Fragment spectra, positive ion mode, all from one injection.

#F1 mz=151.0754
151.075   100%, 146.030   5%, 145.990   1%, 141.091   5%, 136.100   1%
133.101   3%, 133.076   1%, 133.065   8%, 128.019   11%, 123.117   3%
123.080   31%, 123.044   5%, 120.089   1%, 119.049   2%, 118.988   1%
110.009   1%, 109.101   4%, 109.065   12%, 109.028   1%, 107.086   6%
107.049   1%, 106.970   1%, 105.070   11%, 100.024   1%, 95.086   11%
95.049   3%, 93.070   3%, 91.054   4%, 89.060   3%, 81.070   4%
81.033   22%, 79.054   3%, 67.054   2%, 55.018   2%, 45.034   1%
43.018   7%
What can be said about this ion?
Composition C9H11O2+; not identified further. RT 3.7 min.
Peak assignments: m/z 43.018 C2H3O+; m/z 55.018 C3H3O+; m/z 67.054 C5H7+; m/z 79.054 C6H7+; m/z 81.033 C5H5O+; m/z 81.070 C6H9+; m/z 91.054 C7H7+; m/z 93.070 C7H9+; m/z 95.049 C6H7O+; m/z 95.086 C7H11+; m/z 105.070 C8H9+; m/z 107.086 C8H11+; m/z 109.065 C7H9O+; m/z 119.049 C8H7O+; m/z 123.044 C7H7O2+; m/z 123.080 C8H11O+; m/z 133.065 C9H9O+; m/z 151.075 C9H11O2+ (precursor)

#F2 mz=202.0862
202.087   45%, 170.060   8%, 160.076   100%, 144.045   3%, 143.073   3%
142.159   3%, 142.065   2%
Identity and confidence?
Composition C12H12NO2+; not identified further. Class: Indoles and derivatives. RT 3.7 min.
Peak assignments: m/z 160.076 C10H10NO+; m/z 170.060 C11H8NO+

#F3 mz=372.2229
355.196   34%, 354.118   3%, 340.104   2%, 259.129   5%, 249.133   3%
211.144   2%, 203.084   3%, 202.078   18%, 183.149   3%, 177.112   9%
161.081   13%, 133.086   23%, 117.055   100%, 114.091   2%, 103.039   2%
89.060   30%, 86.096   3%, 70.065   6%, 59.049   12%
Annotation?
Composition C15H34NO9+; not identified further. Class: Carboxylic acids and derivatives. RT 3.6 min.
Peak assignments: m/z 59.049 C3H7O+; m/z 89.060 C4H9O2+; m/z 117.055 C5H9O3+; m/z 133.086 C6H13O3+; m/z 161.081 C7H13O4+; m/z 177.112 C8H17O4+; m/z 355.196 C15H31O9+

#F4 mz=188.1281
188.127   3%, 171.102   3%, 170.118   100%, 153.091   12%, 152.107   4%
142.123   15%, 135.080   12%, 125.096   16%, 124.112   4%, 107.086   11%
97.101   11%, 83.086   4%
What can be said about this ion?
C9H18NO3+; most likely C9H17NO3 as [M+H]+. No structure assigned. Class: Fatty Acyls. RT 3.7 min.
Ranked candidates for C9H17NO3 [M+H]+: 9-amino-9-oxononanoic acid, NC(=O)CCCCCCCC(=O)O, p=0.52; 8-amino-7-oxononanoic acid, CC(N)C(=O)CCCCCC(=O)O, p=0.07; 8-amino-2-methyl-8-oxooctanoic acid, CC(CCCCCC(N)=O)C(=O)O, p=0.05; none of these, p=0.36
Peak assignments: m/z 83.086 C6H11+; m/z 97.101 C7H13+; m/z 107.086 C8H11+; m/z 124.112 C8H14N+; m/z 125.096 C8H13O+; m/z 135.080 C9H11O+; m/z 142.123 C8H16NO+; m/z 152.107 C9H14NO+; m/z 153.091 C9H13O2+; m/z 170.118 C9H16NO2+; m/z 188.127 C9H18NO3+ (precursor)

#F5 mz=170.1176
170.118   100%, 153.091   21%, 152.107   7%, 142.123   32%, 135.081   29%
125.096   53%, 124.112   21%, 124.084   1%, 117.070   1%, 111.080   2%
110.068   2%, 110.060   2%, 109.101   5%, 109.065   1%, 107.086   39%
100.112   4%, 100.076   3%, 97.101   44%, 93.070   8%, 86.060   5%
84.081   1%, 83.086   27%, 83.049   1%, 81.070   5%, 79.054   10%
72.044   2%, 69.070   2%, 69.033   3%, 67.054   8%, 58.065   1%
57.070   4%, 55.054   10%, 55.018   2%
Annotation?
Composition C9H16NO2+; not identified further. RT 3.7 min.
Peak assignments: m/z 55.018 C3H3O+; m/z 55.054 C4H7+; m/z 57.070 C4H9+; m/z 67.054 C5H7+; m/z 69.033 C4H5O+; m/z 69.070 C5H9+; m/z 79.054 C6H7+; m/z 81.070 C6H9+; m/z 83.086 C6H11+; m/z 86.060 C4H8NO+; m/z 93.070 C7H9+; m/z 97.101 C7H13+; m/z 100.076 C5H10NO+; m/z 100.112 C6H14N+; m/z 107.086 C8H11+; m/z 109.101 C8H13+; m/z 111.080 C7H11O+; m/z 124.112 C8H14N+; m/z 125.096 C8H13O+; m/z 135.081 C9H11O+; m/z 142.123 C8H16NO+; m/z 152.107 C9H14NO+; m/z 153.091 C9H13O2+; m/z 170.118 C9H16NO2+ (precursor)

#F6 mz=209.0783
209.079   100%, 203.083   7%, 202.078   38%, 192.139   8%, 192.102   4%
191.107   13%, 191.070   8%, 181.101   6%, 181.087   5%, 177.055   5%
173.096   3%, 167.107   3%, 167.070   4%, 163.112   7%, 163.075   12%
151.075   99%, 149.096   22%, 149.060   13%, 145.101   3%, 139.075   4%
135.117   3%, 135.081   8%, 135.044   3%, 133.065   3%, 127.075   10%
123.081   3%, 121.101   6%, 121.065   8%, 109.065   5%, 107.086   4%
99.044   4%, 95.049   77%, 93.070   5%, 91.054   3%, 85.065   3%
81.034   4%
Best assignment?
C9H14NaO4+; most likely C9H14O4 as [M+Na]+. No structure assigned. Another ion of the same compound would help confirm this. RT 3.7 min.
Peak assignments: m/z 93.070 C7H9+; m/z 95.049 C6H7O+; m/z 107.086 C8H11+; m/z 109.065 C7H9O+; m/z 121.065 C8H9O+; m/z 127.075 C7H11O2+; m/z 135.081 C9H11O+; m/z 139.075 C8H11O2+; m/z 149.060 C9H9O2+; m/z 151.075 C9H11O2+; m/z 209.079 C9H14NaO4+ (precursor)

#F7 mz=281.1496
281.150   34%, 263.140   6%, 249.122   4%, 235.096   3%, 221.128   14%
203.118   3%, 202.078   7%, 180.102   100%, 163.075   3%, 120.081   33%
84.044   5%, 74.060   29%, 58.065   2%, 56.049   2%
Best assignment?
C14H21N2O4+; most likely C14H20N2O4 as [M+H]+. No structure assigned. Class: Carboxylic acids and derivatives. RT 3.7 min.
Ranked candidates for C14H20N2O4 [M+H]+: COC(=O)C(Cc1ccccc1)NC(=O)C(N)C(C)O (in silico), p=0.21; none of these, p=0.79
Peak assignments: m/z 74.060 C3H8NO+; m/z 84.044 C4H6NO+; m/z 120.081 C8H10N+; m/z 180.102 C10H14NO2+; m/z 221.128 C12H17N2O2+; m/z 263.140 C14H19N2O3+; m/z 281.150 C14H21N2O4+ (precursor)

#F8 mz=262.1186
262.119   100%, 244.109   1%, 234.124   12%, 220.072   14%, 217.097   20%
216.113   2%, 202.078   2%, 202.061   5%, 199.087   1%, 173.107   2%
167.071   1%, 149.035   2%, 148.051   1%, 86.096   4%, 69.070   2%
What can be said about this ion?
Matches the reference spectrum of Imazapyr. Formula C13H15N3O3, ion [M+H]+, structure CC(C)C1(C)N=C(c2ncccc2C(=O)O)NC1=O. A positional isomer or stereoisomer could give the same spectrum. RT 3.6 min.
Peak assignments: m/z 69.070 C5H9+; m/z 86.096 C5H12N+; m/z 148.051 C7H6N3O+; m/z 149.035 C7H5N2O2+; m/z 173.107 C11H13N2+; m/z 199.087 C12H11N2O+; m/z 202.061 C10H8N3O2+; m/z 216.113 C12H14N3O+; m/z 217.097 C12H13N2O2+; m/z 220.072 C10H10N3O3+; m/z 234.124 C12H16N3O2+; m/z 244.109 C13H14N3O2+; m/z 262.119 C13H16N3O3+ (precursor)

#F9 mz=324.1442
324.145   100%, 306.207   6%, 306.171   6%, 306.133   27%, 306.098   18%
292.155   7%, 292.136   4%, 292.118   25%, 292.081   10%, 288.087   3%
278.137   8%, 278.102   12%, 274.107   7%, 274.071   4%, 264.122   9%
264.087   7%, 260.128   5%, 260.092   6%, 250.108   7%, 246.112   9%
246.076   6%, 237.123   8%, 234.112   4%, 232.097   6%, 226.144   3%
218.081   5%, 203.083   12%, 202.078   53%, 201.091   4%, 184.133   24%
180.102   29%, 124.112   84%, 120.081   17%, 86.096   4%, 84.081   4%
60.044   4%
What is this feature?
Composition C16H22NO6+; not identified further. RT 3.7 min.
Peak assignments: m/z 60.044 C2H6NO+; m/z 84.081 C5H10N+; m/z 86.096 C5H12N+; m/z 120.081 C8H10N+; m/z 124.112 C8H14N+; m/z 180.102 C10H14NO2+; m/z 184.133 C10H18NO2+; m/z 201.091 C13H13O2+; m/z 218.081 C12H12NO3+; m/z 232.097 C13H14NO3+; m/z 234.112 C13H16NO3+; m/z 246.076 C13H12NO4+; m/z 246.112 C14H16NO3+; m/z 250.108 C13H16NO4+; m/z 260.092 C14H14NO4+; m/z 260.128 C15H18NO3+; m/z 264.087 C13H14NO5+; m/z 264.122 C14H18NO4+; m/z 274.107 C15H16NO4+; m/z 278.102 C14H16NO5+; m/z 292.118 C15H18NO5+; m/z 306.133 C16H20NO5+; m/z 324.145 C16H22NO6+ (precursor)

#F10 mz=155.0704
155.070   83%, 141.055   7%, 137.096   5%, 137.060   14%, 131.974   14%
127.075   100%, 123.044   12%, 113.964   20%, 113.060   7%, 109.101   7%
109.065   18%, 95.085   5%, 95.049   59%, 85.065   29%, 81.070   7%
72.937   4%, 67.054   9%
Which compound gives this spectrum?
Composition C8H11O3+; not identified further. RT 3.5 min.
Peak assignments: m/z 67.054 C5H7+; m/z 81.070 C6H9+; m/z 85.065 C5H9O+; m/z 95.049 C6H7O+; m/z 109.065 C7H9O+; m/z 113.060 C6H9O2+; m/z 123.044 C7H7O2+; m/z 127.075 C7H11O2+; m/z 137.060 C8H9O2+; m/z 141.055 C7H9O3+; m/z 155.070 C8H11O3+ (precursor)

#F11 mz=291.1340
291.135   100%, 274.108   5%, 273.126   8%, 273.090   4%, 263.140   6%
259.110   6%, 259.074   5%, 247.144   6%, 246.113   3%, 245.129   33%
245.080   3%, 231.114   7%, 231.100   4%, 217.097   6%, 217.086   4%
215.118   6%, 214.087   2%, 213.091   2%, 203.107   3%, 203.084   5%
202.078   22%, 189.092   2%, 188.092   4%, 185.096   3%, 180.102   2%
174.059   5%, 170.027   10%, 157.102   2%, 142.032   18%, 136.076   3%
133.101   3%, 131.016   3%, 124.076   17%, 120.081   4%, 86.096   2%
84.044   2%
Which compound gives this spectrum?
Composition C15H19N2O4+; not identified further. RT 3.5 min.
Peak assignments: m/z 84.044 C4H6NO+; m/z 86.096 C5H12N+; m/z 120.081 C8H10N+; m/z 124.076 C7H10NO+; m/z 133.101 C10H13+; m/z 136.076 C8H10NO+; m/z 157.102 C12H13+; m/z 180.102 C10H14NO2+; m/z 185.096 C13H13O+; m/z 188.092 C8H14NO4+; m/z 189.092 C12H13O2+; m/z 203.107 C13H15O2+; m/z 213.091 C14H13O2+; m/z 214.087 C13H12NO2+; m/z 215.118 C13H15N2O+; m/z 217.086 C13H13O3+; m/z 217.097 C12H13N2O2+; m/z 231.114 C13H15N2O2+; m/z 245.080 C14H13O4+; m/z 245.129 C14H17N2O2+; m/z 246.113 C14H16NO3+; m/z 247.144 C14H19N2O2+; m/z 274.108 C15H16NO4+; m/z 291.135 C15H19N2O4+ (precursor)

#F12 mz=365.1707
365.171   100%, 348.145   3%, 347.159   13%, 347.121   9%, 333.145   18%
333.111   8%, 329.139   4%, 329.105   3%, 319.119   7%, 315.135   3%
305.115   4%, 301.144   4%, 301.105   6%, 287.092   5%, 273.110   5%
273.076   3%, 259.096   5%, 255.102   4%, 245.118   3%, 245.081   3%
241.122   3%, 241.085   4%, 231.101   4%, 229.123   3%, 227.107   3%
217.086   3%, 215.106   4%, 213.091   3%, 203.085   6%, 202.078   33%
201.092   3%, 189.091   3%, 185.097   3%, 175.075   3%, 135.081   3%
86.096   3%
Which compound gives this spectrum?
Composition C18H25N2O6+; not identified further. Another ion of the same compound would help confirm this. RT 3.7 min.
Peak assignments: m/z 86.096 C5H12N+; m/z 135.081 C9H11O+; m/z 175.075 C11H11O2+; m/z 185.097 C13H13O+; m/z 189.091 C12H13O2+; m/z 201.092 C13H13O2+; m/z 213.091 C14H13O2+; m/z 215.106 C14H15O2+; m/z 217.086 C13H13O3+; m/z 227.107 C15H15O2+; m/z 229.123 C15H17O2+; m/z 231.101 C14H15O3+; m/z 241.085 C15H13O3+; m/z 241.122 C16H17O2+; m/z 245.081 C14H13O4+; m/z 245.118 C15H17O3+; m/z 255.102 C16H15O3+; m/z 259.096 C15H15O4+; m/z 273.076 C15H13O5+; m/z 287.092 C16H15O5+; m/z 315.135 C17H19N2O4+; m/z 333.145 C17H21N2O5+; m/z 347.159 C18H23N2O5+; m/z 348.145 C18H22NO6+; m/z 365.171 C18H25N2O6+ (precursor)

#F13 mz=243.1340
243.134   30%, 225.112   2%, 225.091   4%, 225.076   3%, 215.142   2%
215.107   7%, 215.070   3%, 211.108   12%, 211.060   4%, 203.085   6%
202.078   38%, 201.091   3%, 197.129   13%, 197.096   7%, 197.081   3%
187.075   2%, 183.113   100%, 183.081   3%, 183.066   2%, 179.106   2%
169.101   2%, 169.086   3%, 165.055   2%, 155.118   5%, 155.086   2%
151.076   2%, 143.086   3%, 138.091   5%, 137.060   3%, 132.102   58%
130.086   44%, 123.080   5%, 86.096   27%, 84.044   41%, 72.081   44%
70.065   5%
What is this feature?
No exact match. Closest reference: Pyroglutamylvaline, CC(C)C(NC(=O)C1CCC(=O)N1)C(=O)O ([M+H]+ 229.1183), shifted by +14.0157 (+CH2). So [M+H]+ of C11H18N2O4. Most simply one more CH2 (methylated form or homolog), position undetermined. The formula is firmer than the structure. RT 3.5 min.
Peak assignments: m/z 70.065 C4H8N+; m/z 72.081 C4H10N+; m/z 84.044 C4H6NO+; m/z 86.096 C5H12N+; m/z 130.086 C6H12NO2+; m/z 132.102 C6H14NO2+; m/z 138.091 C8H12NO+; m/z 155.118 C8H15N2O+; m/z 183.113 C9H15N2O2+; m/z 197.129 C10H17N2O2+; m/z 211.108 C10H15N2O3+; m/z 243.134 C11H19N2O4+ (precursor)

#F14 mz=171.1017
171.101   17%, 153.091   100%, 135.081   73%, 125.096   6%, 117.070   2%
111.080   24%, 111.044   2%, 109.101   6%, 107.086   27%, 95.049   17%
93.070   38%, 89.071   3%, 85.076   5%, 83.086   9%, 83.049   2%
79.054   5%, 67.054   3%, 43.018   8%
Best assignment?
Level 3: related to the [M+H]+ ion of Loliolide, CC1(C)CC(O)CC2(C)OC(=O)C=C12, with -C2H2 (-26.0157 Da). So [M+H]+ of C9H14O3. The formula is firmer than the structure. RT 3.6 min.
Peak assignments: m/z 67.054 C5H7+; m/z 79.054 C6H7+; m/z 83.049 C5H7O+; m/z 83.086 C6H11+; m/z 93.070 C7H9+; m/z 95.049 C6H7O+; m/z 107.086 C8H11+; m/z 109.101 C8H13+; m/z 111.044 C6H7O2+; m/z 111.080 C7H11O+; m/z 117.070 C9H9+; m/z 125.096 C8H13O+; m/z 135.081 C9H11O+; m/z 153.091 C9H13O2+; m/z 171.101 C9H15O3+ (precursor)

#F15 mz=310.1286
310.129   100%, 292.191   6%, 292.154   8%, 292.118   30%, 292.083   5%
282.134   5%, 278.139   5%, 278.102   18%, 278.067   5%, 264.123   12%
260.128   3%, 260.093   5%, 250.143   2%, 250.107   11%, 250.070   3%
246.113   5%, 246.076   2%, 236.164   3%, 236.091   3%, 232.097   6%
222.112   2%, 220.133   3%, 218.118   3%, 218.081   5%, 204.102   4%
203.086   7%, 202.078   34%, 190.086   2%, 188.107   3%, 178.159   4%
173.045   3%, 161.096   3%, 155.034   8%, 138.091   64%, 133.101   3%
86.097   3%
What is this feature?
Composition C15H20NO6+; not identified further. RT 3.7 min.
Peak assignments: m/z 86.097 C5H12N+; m/z 133.101 C10H13+; m/z 138.091 C8H12NO+; m/z 155.034 C7H7O4+; m/z 161.096 C11H13O+; m/z 173.045 C7H9O5+; m/z 178.159 C12H20N+; m/z 188.107 C12H14NO+; m/z 204.102 C12H14NO2+; m/z 218.081 C12H12NO3+; m/z 218.118 C13H16NO2+; m/z 220.133 C13H18NO2+; m/z 232.097 C13H14NO3+; m/z 236.091 C12H14NO4+; m/z 246.113 C14H16NO3+; m/z 250.070 C12H12NO5+; m/z 250.107 C13H16NO4+; m/z 260.093 C14H14NO4+; m/z 264.123 C14H18NO4+; m/z 278.102 C14H16NO5+; m/z 282.134 C14H20NO5+; m/z 292.118 C15H18NO5+; m/z 310.129 C15H20NO6+ (precursor)

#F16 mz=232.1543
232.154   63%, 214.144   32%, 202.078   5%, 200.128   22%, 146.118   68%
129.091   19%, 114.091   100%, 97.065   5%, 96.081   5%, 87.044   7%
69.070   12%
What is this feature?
Composition C11H22NO4+; not identified further. Class: Fatty Acyls. RT 3.7 min.
Peak assignments: m/z 69.070 C5H9+; m/z 87.044 C4H7O2+; m/z 96.081 C6H10N+; m/z 97.065 C6H9O+; m/z 114.091 C6H12NO+; m/z 129.091 C7H13O2+; m/z 146.118 C7H16NO2+; m/z 200.128 C10H18NO3+; m/z 214.144 C11H20NO3+; m/z 232.154 C11H22NO4+ (precursor)

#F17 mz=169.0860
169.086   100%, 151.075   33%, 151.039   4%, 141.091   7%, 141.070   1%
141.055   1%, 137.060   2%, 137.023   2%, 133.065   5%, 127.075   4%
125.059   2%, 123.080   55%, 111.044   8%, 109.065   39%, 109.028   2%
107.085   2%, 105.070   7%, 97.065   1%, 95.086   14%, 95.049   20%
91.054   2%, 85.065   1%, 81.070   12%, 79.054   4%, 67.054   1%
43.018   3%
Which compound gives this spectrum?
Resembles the [M+H-H2O]+ spectrum of 3-hydroxy-4,6-nonadienoic acid (CCC=CC=CC(O)CC(=O)O, m/z 153.0910); the precursor differs by +O. Ion formula C9H13O3+. The scaffold is a hypothesis. RT 3.7 min.
Peak assignments: m/z 67.054 C5H7+; m/z 79.054 C6H7+; m/z 81.070 C6H9+; m/z 91.054 C7H7+; m/z 95.049 C6H7O+; m/z 97.065 C6H9O+; m/z 105.070 C8H9+; m/z 107.085 C8H11+; m/z 109.065 C7H9O+; m/z 111.044 C6H7O2+; m/z 123.080 C8H11O+; m/z 125.059 C7H9O2+; m/z 127.075 C7H11O2+; m/z 133.065 C9H9O+; m/z 151.075 C9H11O2+; m/z 169.086 C9H13O3+ (precursor)

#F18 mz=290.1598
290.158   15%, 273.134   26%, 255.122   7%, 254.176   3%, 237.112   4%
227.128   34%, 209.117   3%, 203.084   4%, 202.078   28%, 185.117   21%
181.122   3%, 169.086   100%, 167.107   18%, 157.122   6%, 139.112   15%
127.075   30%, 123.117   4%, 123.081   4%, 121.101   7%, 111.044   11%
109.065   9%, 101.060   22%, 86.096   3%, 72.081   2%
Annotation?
Composition C13H24NO6+; not identified further. RT 3.6 min.
Peak assignments: m/z 101.060 C5H9O2+; m/z 109.065 C7H9O+; m/z 111.044 C6H7O2+; m/z 121.101 C9H13+; m/z 127.075 C7H11O2+; m/z 139.112 C9H15O+; m/z 157.122 C9H17O2+; m/z 167.107 C10H15O2+; m/z 169.086 C9H13O3+; m/z 185.117 C10H17O3+; m/z 227.128 C12H19O4+; m/z 255.122 C13H19O5+; m/z 273.134 C13H21O6+; m/z 290.158 C13H24NO6+ (precursor)

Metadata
Listed for the study as a whole: Synechococcus, environmental samples
Instrument: Orbitrap Exploris 480
Study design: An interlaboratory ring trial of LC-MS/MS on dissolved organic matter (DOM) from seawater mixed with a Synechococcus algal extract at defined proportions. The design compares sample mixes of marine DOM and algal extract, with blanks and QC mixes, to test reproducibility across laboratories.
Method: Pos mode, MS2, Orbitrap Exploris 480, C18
Material: DOM extract with medium algal extract (15 ug)
Project: DOM Interlab Ring Trial LCMS - Lab 26
Tags: LCMS, DOM, Algal, Interlab
